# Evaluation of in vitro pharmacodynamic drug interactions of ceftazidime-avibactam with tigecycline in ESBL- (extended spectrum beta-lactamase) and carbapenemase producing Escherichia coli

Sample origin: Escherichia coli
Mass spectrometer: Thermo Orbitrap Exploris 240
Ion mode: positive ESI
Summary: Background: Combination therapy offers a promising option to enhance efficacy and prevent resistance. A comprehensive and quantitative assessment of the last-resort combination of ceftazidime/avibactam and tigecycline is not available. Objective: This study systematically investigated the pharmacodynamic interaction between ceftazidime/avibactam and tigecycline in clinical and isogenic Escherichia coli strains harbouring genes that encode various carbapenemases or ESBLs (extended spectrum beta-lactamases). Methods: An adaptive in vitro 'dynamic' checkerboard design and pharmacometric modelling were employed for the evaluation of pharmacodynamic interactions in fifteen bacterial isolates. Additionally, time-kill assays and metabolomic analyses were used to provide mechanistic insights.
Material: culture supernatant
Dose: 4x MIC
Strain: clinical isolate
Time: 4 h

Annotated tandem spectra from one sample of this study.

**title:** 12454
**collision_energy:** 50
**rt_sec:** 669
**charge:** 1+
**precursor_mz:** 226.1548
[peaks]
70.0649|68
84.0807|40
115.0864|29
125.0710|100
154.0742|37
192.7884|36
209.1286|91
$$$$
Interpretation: Likely formula C11H19N3O2 ([M+H]+, ion C11H20N3O2+). Likely class: Carboxylic acids and derivatives.
Possible structures for C11H19N3O2 [M+H]+ (probability): NCCCCC1NC(=O)C2CCCN2C1=O: 0.30; none of these: 0.70
Peak assignments: 209.1286 = C11H17N2O2+ loss of NH3; 154.0742 = C7H10N2O2+•; 125.0710 = C6H9N2O+; 115.0864 = C5H11N2O+; 84.0807 = C5H10N+; 70.0649 = C4H8N+

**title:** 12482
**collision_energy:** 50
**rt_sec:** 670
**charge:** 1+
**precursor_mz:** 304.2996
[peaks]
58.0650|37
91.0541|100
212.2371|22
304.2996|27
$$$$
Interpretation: The ion is C21H38N+.
Peak assignments: 304.2996 = precursor; 212.2371 = C14H30N+ loss of C7H8; 91.0541 = C7H7+; 58.0650 = C3H8N+

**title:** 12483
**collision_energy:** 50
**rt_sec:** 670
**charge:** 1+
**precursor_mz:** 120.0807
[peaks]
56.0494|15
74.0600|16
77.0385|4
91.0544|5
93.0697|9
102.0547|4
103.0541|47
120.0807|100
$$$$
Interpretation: The ion is C8H10N+. May be an in-source fragment.
Peak assignments: 120.0807 = precursor; 103.0541 = C8H7+ loss of NH3; 93.0697 = C7H9+ loss of HCN; 91.0544 = C7H7+ loss of CH3N; 77.0385 = C6H5+ loss of C2H5N; 56.0494 = C3H6N+ loss of C5H4

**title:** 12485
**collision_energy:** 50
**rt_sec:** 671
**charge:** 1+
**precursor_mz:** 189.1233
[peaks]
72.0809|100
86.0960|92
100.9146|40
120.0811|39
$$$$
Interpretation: The ion is C8H17N2O3+. Likely class: Carboxylic acids and derivatives. May be an in-source fragment.
Peak assignments: 86.0960 = C5H12N+; 72.0809 = C4H10N+

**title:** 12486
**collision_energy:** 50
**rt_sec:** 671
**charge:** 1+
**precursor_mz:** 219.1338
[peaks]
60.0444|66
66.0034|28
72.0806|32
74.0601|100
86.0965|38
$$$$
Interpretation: Likely formula C9H18N2O4 ([M+H]+, ion C9H19N2O4+). Likely class: Carboxylic acids and derivatives.
Peak assignments: 86.0965 = C5H12N+; 74.0601 = C3H8NO+; 72.0806 = C4H10N+; 60.0444 = C2H6NO+

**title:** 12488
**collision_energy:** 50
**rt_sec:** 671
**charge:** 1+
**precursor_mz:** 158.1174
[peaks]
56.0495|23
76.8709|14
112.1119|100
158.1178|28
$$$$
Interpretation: The ion is C8H16NO2+. Likely class: Carboxylic acids and derivatives.
Peak assignments: 158.1178 = precursor; 112.1119 = C7H14N+ loss of CH2O2; 56.0495 = C3H6N+

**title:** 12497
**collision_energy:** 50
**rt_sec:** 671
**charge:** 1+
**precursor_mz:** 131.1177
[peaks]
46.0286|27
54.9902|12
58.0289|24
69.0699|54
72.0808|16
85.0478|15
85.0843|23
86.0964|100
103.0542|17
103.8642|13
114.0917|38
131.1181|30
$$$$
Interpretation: Likely formula C6H14N2O ([M+H]+, ion C6H15N2O+). Likely class: Carboxylic acids and derivatives.
Possible structures for C6H14N2O [M+H]+ (probability): N-(5-aminopentyl)formamide, NCCCCCNC=O: 0.45; none of these: 0.55
Peak assignments: 131.1181 = precursor; 114.0917 = C6H12NO+ loss of NH3; 86.0964 = C5H12N+ loss of CH3NO; 72.0808 = C4H10N+ loss of C2H5NO; 69.0699 = C5H9+ loss of CH6N2O; 58.0289 = C2H4NO+ loss of C4H11N; 46.0286 = CH4NO+ loss of C5H11N

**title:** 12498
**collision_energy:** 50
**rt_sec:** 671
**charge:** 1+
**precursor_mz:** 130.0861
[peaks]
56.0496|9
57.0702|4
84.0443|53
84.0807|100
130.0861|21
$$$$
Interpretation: [M+H]+, C6H11NO2, C1(C(=O)O)CCCCN1, Pipecolic acid [level 2].
Peak assignments: 130.0861 = precursor; 84.0807 = C5H10N+ tetrahydropyridinium (piperidine type); 84.0443 = C4H6NO+ loss of C2H6O; 57.0702 = C4H9+ loss of C2H3NO2; 56.0496 = C3H6N+ loss of C3H6O2

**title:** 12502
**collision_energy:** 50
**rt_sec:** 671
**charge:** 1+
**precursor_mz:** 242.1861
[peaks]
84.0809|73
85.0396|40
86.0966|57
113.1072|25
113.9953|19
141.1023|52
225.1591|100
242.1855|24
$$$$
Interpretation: Likely formula C12H23N3O2 ([M+H]+, ion C12H24N3O2+).
Possible structures for C12H23N3O2 [M+H]+ (probability): 3-(4-aminobutyl)-6-(2-methylpropyl)piperazine-2,5-dione, CC(C)CC1NC(=O)C(CCCCN)NC1=O: 0.34; 3-(4-aminobutyl)-6-[(2S)-butan-2-yl]piperazine-2,5-dione, CCC(C)C1NC(=O)C(CCCCN)NC1=O (in silico): 0.12; none of these: 0.54
Peak assignments: 242.1855 = precursor; 225.1591 = C12H21N2O2+ loss of NH3; 141.1023 = C7H13N2O+; 113.1072 = C6H13N2+; 86.0966 = C5H12N+; 85.0396 = C3H5N2O+; 84.0809 = C5H10N+

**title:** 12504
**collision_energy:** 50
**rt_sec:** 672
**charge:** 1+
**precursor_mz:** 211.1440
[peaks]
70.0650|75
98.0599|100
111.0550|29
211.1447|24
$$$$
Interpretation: The ion is C11H19N2O2+.
Peak assignments: 211.1447 = precursor; 111.0550 = C5H7N2O+; 98.0599 = C5H8NO+; 70.0650 = C4H8N+

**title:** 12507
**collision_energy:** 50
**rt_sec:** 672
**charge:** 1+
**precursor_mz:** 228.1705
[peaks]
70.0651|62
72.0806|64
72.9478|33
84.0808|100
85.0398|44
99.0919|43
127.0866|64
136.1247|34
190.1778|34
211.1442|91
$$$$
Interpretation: The ion is C11H22N3O2+.
Peak assignments: 211.1442 = C11H19N2O2+ loss of NH3; 127.0866 = C6H11N2O+; 99.0919 = C5H11N2+; 85.0398 = C3H5N2O+; 84.0808 = C5H10N+; 72.0806 = C4H10N+; 70.0651 = C4H8N+

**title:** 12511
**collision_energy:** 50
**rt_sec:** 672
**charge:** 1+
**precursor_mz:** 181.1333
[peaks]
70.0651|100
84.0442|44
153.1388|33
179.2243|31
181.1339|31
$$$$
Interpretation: The ion is C10H17N2O+.
Peak assignments: 181.1339 = precursor; 153.1388 = C9H17N2+ loss of CO; 84.0442 = C4H6NO+ loss of C6H11N; 70.0651 = C4H8N+

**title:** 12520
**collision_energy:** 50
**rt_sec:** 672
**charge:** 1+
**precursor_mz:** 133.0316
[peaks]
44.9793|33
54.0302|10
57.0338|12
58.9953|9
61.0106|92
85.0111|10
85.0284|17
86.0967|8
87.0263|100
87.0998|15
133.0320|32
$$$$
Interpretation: The ion is C5H9O2S+.
Peak assignments: 133.0320 = precursor; 87.0263 = C4H7S+ loss of CH2O2; 85.0284 = C4H5O2+ loss of CH4S; 85.0111 = C4H5S+ loss of CH4O2; 61.0106 = C2H5S+ loss of C3H4O2; 58.9953 = C2H3S+ loss of C3H6O2; 57.0338 = C3H5O+ loss of C2H4OS; 44.9793 = CHS+ loss of C4H8O2

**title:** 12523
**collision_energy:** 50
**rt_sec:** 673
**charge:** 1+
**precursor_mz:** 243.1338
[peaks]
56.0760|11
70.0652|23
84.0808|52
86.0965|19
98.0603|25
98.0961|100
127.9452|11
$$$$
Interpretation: The ion is C11H19N2O4+.
Peak assignments: 98.0961 = C6H12N+; 98.0603 = C5H8NO+; 86.0965 = C5H12N+; 84.0808 = C5H10N+; 70.0652 = C4H8N+

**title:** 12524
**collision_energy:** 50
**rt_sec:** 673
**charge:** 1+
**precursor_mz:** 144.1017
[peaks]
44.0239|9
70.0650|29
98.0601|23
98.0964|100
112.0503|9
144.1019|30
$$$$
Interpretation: The ion is C7H14NO2+.
Peak assignments: 144.1019 = precursor; 98.0964 = C6H12N+ loss of CH2O2; 98.0601 = C5H8NO+ loss of C2H6O; 70.0650 = C4H8N+ loss of C3H6O2

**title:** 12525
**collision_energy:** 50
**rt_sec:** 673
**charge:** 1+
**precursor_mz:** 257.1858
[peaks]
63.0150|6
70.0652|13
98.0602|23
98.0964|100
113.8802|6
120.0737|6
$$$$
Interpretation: The ion is C13H25N2O3+.
Peak assignments: 98.0964 = C6H12N+; 98.0602 = C5H8NO+; 70.0652 = C4H8N+

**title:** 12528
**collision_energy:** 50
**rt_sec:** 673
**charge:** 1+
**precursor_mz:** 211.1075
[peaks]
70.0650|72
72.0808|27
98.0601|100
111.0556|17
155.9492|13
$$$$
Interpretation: The ion is C10H15N2O3+.
Peak assignments: 111.0556 = C5H7N2O+; 98.0601 = C5H8NO+; 72.0808 = C4H10N+; 70.0650 = C4H8N+

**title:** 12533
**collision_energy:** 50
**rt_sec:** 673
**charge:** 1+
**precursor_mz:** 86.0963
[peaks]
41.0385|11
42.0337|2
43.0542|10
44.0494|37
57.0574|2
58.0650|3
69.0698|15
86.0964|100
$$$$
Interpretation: The ion is C5H12N+. May be an in-source fragment.
Peak assignments: 86.0964 = precursor; 69.0698 = C5H9+ loss of NH3; 58.0650 = C3H8N+ loss of C2H4; 44.0494 = C2H6N+ loss of C3H6; 43.0542 = C3H7+ loss of C2H5N; 42.0337 = C2H4N+ loss of C3H8; 41.0385 = C3H5+ loss of C2H7N

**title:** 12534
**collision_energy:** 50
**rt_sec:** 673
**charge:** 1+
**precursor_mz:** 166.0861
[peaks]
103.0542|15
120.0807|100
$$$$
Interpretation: [M+H]+ of Phenylalanine (C9H11NO2); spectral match. C(=O)(O)C(N)Cc1ccccc1.
Peak assignments: 120.0807 = C8H10N+ loss of CH2O2; 103.0542 = C8H7+ loss of CH5NO2

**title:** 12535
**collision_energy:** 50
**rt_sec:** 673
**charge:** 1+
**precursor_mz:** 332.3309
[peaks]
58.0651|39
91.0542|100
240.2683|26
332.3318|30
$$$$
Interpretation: Benzyl-dimethyl-tetradecylammonium, CCCCCCCCCCCCCC[N+](C)(C)Cc1ccccc1 or a close isomer (C23H42N, [M]+).
Possible structures for C23H42N [M]+ (probability): Benzyl-dimethyl-tetradecylammonium, CCCCCCCCCCCCCC[N+](C)(C)Cc1ccccc1: 0.97; none of these: 0.03
Peak assignments: 332.3318 = precursor; 240.2683 = C16H34N+ loss of C7H8; 91.0542 = C7H7+; 58.0651 = C3H8N+

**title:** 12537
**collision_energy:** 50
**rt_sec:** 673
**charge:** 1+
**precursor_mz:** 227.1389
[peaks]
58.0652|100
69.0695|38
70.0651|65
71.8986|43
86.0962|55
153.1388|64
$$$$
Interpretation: Likely formula C11H18N2O3 ([M+H]+, ion C11H19N2O3+).
Peak assignments: 153.1388 = C9H17N2+ loss of C2H2O3; 86.0962 = C5H12N+; 70.0651 = C4H8N+; 69.0695 = C5H9+; 58.0652 = C3H8N+

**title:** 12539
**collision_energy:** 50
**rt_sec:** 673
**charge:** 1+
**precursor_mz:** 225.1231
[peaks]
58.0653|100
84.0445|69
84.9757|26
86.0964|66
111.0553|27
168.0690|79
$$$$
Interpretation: The ion is C11H17N2O3+.
Peak assignments: 111.0553 = C5H7N2O+; 86.0964 = C5H12N+; 84.0445 = C4H6NO+; 58.0653 = C3H8N+
